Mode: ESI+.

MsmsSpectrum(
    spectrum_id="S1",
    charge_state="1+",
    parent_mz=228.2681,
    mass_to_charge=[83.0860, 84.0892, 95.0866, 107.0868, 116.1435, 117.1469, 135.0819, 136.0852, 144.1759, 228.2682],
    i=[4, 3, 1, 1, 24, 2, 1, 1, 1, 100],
    annotation=["C6H11+ (loss of C9H23N)", "", "", "", "C7H18N+ (loss of C8H16)", "", "", "", "", "C15H34N+ (precursor)"]
)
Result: Ion formula C15H34N+; adduct and structure open. Class: Organonitrogen compounds. Retention time: 5.4 min.

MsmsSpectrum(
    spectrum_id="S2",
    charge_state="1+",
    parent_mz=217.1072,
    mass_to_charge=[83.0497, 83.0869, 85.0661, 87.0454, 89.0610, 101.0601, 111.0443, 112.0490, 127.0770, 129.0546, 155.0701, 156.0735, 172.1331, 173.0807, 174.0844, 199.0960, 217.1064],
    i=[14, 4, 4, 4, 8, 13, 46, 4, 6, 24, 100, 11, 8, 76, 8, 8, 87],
    annotation=["C5H7O+ (loss of C5H10O4)", "", "", "C4H7O2+ (loss of C6H10O3)", "C4H9O2+ (loss of C6H8O3)", "C5H9O2+ (loss of C5H8O3)", "C6H7O2+ (loss of C4H10O3)", "", "C7H11O2+ (loss of C3H6O3)", "C6H9O3+ (loss of C4H8O2)", "C8H11O3+ (loss of C2H6O2)", "", "", "C8H13O4+ (loss of C2H4O)", "", "C10H15O4+ (loss of H2O)", "C10H17O5+ (precursor)"]
)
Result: Ion formula C10H17O5+; adduct and structure open. Retention time: 5.4 min.

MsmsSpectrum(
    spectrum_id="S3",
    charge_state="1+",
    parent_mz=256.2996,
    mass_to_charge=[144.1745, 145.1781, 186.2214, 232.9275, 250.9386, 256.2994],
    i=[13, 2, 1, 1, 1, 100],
    annotation=["C9H22N+ (loss of C8H16)", "", "C12H28N+ (loss of C5H10)", "", "", "C17H38N+ (precursor)"]
)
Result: Ion formula C17H38N+; adduct and structure open. Class: Organonitrogen compounds. Retention time: 5.4 min.

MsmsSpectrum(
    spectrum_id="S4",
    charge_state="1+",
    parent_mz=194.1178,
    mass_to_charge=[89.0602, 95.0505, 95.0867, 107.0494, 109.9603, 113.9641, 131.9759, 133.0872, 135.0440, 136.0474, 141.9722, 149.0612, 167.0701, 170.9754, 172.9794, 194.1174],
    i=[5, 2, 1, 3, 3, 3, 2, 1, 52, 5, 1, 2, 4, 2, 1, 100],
    annotation=["", "C6H7O+ (loss of C5H9NO)", "", "C7H7O+ (loss of C4H9NO)", "", "", "", "", "C8H7O2+ (loss of C3H9N)", "", "", "C9H9O2+ (loss of C2H7N)", "", "", "", "C11H16NO2+ (precursor)"]
)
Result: Ion formula C11H16NO2+; adduct and structure open. Retention time: 5.4 min.

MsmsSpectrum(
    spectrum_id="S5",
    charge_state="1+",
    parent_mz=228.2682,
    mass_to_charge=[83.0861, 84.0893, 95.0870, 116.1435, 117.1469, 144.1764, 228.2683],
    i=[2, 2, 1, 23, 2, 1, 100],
    annotation=["C6H11+ (loss of C9H23N)", "", "", "C7H18N+ (loss of C8H16)", "", "", "C15H34N+ (precursor)"]
)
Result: Ion formula C15H34N+; adduct and structure open. Class: Organonitrogen compounds. Retention time: 5.5 min.

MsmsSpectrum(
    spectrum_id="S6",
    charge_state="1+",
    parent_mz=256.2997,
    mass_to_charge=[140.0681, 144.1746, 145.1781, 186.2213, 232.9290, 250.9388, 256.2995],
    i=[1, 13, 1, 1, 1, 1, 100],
    annotation=["", "C9H22N+ (loss of C8H16)", "", "C12H28N+ (loss of C5H10)", "", "", "C17H38N+ (precursor)"]
)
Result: Ion formula C17H38N+; adduct and structure open. Class: Organonitrogen compounds. Retention time: 5.5 min.

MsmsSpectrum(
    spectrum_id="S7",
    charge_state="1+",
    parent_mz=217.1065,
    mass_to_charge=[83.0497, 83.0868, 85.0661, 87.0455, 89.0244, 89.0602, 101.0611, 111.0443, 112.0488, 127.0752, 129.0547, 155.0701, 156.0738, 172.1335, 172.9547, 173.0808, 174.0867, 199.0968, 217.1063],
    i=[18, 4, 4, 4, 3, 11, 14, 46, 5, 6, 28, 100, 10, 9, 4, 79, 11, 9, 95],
    annotation=["C5H7O+ (loss of C5H10O4)", "C6H11+ (loss of C4H6O5)", "", "", "", "C4H9O2+ (loss of C6H8O3)", "C5H9O2+ (loss of C5H8O3)", "C6H7O2+ (loss of C4H10O3)", "", "C7H11O2+ (loss of C3H6O3)", "C6H9O3+ (loss of C4H8O2)", "C8H11O3+ (loss of C2H6O2)", "", "", "", "C8H13O4+ (loss of C2H4O)", "", "C10H15O4+ (loss of H2O)", "C10H17O5+ (precursor)"]
)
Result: Ion formula C10H17O5+; adduct and structure open. Retention time: 5.5 min.

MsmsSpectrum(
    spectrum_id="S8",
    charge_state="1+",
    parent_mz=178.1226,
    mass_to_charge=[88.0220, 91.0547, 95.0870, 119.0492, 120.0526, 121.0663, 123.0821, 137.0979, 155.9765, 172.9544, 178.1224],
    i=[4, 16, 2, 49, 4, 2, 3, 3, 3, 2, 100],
    annotation=["", "C7H7+ (loss of C4H9NO)", "", "C8H7O+ (loss of C3H9N)", "", "C8H9O+ (loss of C3H7N)", "C8H11O+ (loss of C3H5N)", "C9H13O+ (loss of C2H3N)", "", "", "C11H16NO+ (precursor)"]
)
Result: Ion formula C11H16NO+; adduct and structure open. Retention time: 5.5 min.

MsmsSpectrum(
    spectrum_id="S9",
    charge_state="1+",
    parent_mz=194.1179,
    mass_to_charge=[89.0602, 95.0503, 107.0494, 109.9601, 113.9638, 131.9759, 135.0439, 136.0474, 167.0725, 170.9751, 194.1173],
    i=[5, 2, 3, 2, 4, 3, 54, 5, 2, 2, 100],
    annotation=["", "", "C7H7O+ (loss of C4H9NO)", "", "", "", "C8H7O2+ (loss of C3H9N)", "", "", "", "C11H16NO2+ (precursor)"]
)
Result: Ion formula C11H16NO2+; adduct and structure open. Retention time: 5.5 min.

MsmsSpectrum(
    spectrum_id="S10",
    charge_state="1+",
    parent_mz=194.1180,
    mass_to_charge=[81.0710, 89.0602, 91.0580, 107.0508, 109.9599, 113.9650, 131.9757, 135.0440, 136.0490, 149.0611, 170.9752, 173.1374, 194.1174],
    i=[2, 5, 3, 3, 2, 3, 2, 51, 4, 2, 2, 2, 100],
    annotation=["", "", "", "C7H7O+ (loss of C4H9NO)", "", "", "", "C8H7O2+ (loss of C3H9N)", "", "", "", "", "C11H16NO2+ (precursor)"]
)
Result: Ion formula C11H16NO2+; adduct and structure open. Retention time: 5.6 min.

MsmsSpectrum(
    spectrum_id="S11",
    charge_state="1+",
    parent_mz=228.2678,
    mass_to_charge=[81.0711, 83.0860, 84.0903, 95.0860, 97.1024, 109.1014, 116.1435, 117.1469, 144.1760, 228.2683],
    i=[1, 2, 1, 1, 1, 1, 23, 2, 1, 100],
    annotation=["", "C6H11+ (loss of C9H23N)", "", "", "", "", "C7H18N+ (loss of C8H16)", "", "", "C15H34N+ (precursor)"]
)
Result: Ion formula C15H34N+; adduct and structure open. Class: Organonitrogen compounds. Retention time: 5.7 min.

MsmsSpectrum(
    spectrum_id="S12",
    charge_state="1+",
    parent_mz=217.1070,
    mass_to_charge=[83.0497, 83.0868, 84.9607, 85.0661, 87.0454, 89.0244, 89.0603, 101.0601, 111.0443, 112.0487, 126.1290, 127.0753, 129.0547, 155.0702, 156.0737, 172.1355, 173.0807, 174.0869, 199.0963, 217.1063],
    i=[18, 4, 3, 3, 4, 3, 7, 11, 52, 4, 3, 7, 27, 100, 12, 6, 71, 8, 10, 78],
    annotation=["C5H7O+ (loss of C5H10O4)", "C6H11+ (loss of C4H6O5)", "", "", "", "", "C4H9O2+ (loss of C6H8O3)", "C5H9O2+ (loss of C5H8O3)", "C6H7O2+ (loss of C4H10O3)", "", "", "C7H11O2+ (loss of C3H6O3)", "C6H9O3+ (loss of C4H8O2)", "C8H11O3+ (loss of C2H6O2)", "", "", "C8H13O4+ (loss of C2H4O)", "", "C10H15O4+ (loss of H2O)", "C10H17O5+ (precursor)"]
)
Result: Ion formula C10H17O5+; adduct and structure open. Retention time: 5.7 min.

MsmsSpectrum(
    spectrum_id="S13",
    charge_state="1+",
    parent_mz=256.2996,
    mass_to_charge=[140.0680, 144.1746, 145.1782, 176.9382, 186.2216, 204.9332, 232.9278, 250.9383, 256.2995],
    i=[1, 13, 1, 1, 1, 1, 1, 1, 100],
    annotation=["", "C9H22N+ (loss of C8H16)", "", "", "C12H28N+ (loss of C5H10)", "", "", "", "C17H38N+ (precursor)"]
)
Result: Ion formula C17H38N+; adduct and structure open. Class: Organonitrogen compounds. Retention time: 5.7 min.

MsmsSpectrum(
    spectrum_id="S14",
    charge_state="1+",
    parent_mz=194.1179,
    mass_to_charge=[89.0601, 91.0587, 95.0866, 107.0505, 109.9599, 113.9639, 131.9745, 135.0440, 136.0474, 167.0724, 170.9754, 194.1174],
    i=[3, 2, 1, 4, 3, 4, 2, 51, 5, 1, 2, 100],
    annotation=["", "", "", "C7H7O+ (loss of C4H9NO)", "", "", "", "C8H7O2+ (loss of C3H9N)", "", "", "", "C11H16NO2+ (precursor)"]
)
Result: Ion formula C11H16NO2+; adduct and structure open. Retention time: 5.7 min.

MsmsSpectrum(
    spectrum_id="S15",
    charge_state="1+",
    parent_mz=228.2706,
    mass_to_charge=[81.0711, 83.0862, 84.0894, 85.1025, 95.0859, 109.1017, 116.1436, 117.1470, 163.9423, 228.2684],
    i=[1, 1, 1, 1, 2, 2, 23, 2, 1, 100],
    annotation=["", "C6H11+ (loss of C9H23N)", "", "", "", "", "C7H18N+ (loss of C8H16)", "", "", "C15H34N+ (precursor)"]
)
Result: Ion formula C15H34N+; adduct and structure open. Class: Organonitrogen compounds. Retention time: 5.8 min.

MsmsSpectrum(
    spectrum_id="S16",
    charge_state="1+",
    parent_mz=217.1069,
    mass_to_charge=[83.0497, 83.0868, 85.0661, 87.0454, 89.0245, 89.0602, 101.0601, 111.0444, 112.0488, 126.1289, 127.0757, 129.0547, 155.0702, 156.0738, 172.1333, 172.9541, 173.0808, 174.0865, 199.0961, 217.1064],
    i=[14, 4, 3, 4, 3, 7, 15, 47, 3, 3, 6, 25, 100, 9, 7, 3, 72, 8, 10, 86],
    annotation=["C5H7O+ (loss of C5H10O4)", "C6H11+ (loss of C4H6O5)", "", "", "", "C4H9O2+ (loss of C6H8O3)", "C5H9O2+ (loss of C5H8O3)", "C6H7O2+ (loss of C4H10O3)", "", "", "C7H11O2+ (loss of C3H6O3)", "C6H9O3+ (loss of C4H8O2)", "C8H11O3+ (loss of C2H6O2)", "", "", "", "C8H13O4+ (loss of C2H4O)", "", "C10H15O4+ (loss of H2O)", "C10H17O5+ (precursor)"]
)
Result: Ion formula C10H17O5+; adduct and structure open. Retention time: 5.8 min.

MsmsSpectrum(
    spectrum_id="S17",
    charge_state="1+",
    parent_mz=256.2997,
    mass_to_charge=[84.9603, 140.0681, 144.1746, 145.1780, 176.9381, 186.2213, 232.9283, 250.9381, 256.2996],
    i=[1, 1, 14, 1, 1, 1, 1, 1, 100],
    annotation=["", "", "C9H22N+ (loss of C8H16)", "", "", "C12H28N+ (loss of C5H10)", "", "", "C17H38N+ (precursor)"]
)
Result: Ion formula C17H38N+; adduct and structure open. Class: Organonitrogen compounds. Retention time: 5.8 min.

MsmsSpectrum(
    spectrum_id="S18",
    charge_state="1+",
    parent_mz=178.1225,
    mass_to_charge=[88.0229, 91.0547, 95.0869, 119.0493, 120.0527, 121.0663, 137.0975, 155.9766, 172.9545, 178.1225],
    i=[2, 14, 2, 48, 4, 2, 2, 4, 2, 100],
    annotation=["", "C7H7+ (loss of C4H9NO)", "", "C8H7O+ (loss of C3H9N)", "", "", "", "", "", "C11H16NO+ (precursor)"]
)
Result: Ion formula C11H16NO+; adduct and structure open. Retention time: 5.8 min.

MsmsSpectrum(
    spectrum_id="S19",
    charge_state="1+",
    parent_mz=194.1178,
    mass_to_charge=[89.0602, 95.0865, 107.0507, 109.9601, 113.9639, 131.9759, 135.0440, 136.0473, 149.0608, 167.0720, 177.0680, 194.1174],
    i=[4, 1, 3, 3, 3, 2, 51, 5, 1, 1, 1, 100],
    annotation=["", "", "C7H7O+ (loss of C4H9NO)", "", "", "", "C8H7O2+ (loss of C3H9N)", "", "", "", "", "C11H16NO2+ (precursor)"]
)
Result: Ion formula C11H16NO2+; adduct and structure open. Retention time: 5.8 min.

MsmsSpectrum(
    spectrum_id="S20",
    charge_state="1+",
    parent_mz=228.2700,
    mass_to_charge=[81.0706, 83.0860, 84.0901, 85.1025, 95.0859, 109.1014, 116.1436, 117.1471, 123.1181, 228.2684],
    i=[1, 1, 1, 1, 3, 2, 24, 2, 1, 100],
    annotation=["", "C6H11+ (loss of C9H23N)", "", "", "", "", "C7H18N+ (loss of C8H16)", "", "", "C15H34N+ (precursor)"]
)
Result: Ion formula C15H34N+; adduct and structure open. Class: Organonitrogen compounds. Retention time: 5.8 min.

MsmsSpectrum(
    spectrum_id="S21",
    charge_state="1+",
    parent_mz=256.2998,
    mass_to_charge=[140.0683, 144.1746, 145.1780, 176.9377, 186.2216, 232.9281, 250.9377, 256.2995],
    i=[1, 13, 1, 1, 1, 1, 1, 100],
    annotation=["", "C9H22N+ (loss of C8H16)", "", "", "C12H28N+ (loss of C5H10)", "", "", "C17H38N+ (precursor)"]
)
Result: Ion formula C17H38N+; adduct and structure open. Class: Organonitrogen compounds. Retention time: 5.9 min.

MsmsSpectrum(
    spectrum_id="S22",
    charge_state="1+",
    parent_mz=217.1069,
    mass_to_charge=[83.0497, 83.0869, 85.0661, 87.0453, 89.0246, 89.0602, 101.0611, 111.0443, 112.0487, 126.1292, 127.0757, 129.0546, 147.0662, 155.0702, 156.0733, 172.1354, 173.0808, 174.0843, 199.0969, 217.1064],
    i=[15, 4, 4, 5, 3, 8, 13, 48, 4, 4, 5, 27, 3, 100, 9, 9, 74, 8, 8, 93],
    annotation=["C5H7O+ (loss of C5H10O4)", "C6H11+ (loss of C4H6O5)", "", "C4H7O2+ (loss of C6H10O3)", "", "C4H9O2+ (loss of C6H8O3)", "C5H9O2+ (loss of C5H8O3)", "C6H7O2+ (loss of C4H10O3)", "", "", "C7H11O2+ (loss of C3H6O3)", "C6H9O3+ (loss of C4H8O2)", "", "C8H11O3+ (loss of C2H6O2)", "", "", "C8H13O4+ (loss of C2H4O)", "", "C10H15O4+ (loss of H2O)", "C10H17O5+ (precursor)"]
)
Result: Ion formula C10H17O5+; adduct and structure open. Retention time: 5.9 min.

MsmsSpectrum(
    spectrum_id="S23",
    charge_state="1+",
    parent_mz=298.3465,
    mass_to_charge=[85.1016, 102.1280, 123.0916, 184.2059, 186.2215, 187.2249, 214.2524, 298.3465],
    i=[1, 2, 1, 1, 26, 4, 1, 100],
    annotation=["", "C6H16N+ (loss of C14H28)", "", "", "C12H28N+ (loss of C8H16)", "", "C14H32N+ (loss of C6H12)", "C20H44N+ (precursor)"]
)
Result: Ion formula C20H44N+; adduct and structure open. Class: Organonitrogen compounds. Retention time: 5.9 min.

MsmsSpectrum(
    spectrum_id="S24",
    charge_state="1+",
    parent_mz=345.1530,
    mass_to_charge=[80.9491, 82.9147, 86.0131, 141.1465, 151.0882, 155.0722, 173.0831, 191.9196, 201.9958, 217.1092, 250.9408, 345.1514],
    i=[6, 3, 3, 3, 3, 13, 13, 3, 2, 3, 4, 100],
    annotation=["", "", "", "", "", "C8H11O3+ (loss of C6H15NaO5)", "C8H13O4+ (loss of C6H13NaO4)", "", "", "C10H17O5+ (loss of C4H9NaO3)", "", "C14H26NaO8+ (precursor)"]
)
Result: Ion formula C14H26NaO8+; adduct and structure open. Another ion of the same compound would help confirm this. Retention time: 5.9 min.

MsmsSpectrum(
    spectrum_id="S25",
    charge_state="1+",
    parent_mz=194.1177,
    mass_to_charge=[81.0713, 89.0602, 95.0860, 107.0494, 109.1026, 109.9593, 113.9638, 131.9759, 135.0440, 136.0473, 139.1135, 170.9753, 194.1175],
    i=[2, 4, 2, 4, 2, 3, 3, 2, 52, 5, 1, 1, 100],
    annotation=["C6H9+ (loss of C5H7NO2)", "", "C7H11+ (loss of C4H5NO2)", "C7H7O+ (loss of C4H9NO)", "", "", "", "", "C8H7O2+ (loss of C3H9N)", "", "", "", "C11H16NO2+ (precursor)"]
)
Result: Ion formula C11H16NO2+; adduct and structure open. Retention time: 5.9 min.

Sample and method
Species: Homo sapiens
Acquired on: Q Exactive
Preparation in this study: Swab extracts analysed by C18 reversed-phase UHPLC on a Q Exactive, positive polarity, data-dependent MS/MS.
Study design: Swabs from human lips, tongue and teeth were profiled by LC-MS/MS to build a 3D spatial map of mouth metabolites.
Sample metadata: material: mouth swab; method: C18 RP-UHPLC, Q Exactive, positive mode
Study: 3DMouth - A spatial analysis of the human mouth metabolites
Keywords: Human, Swab, Mouth, Teeth
Accession: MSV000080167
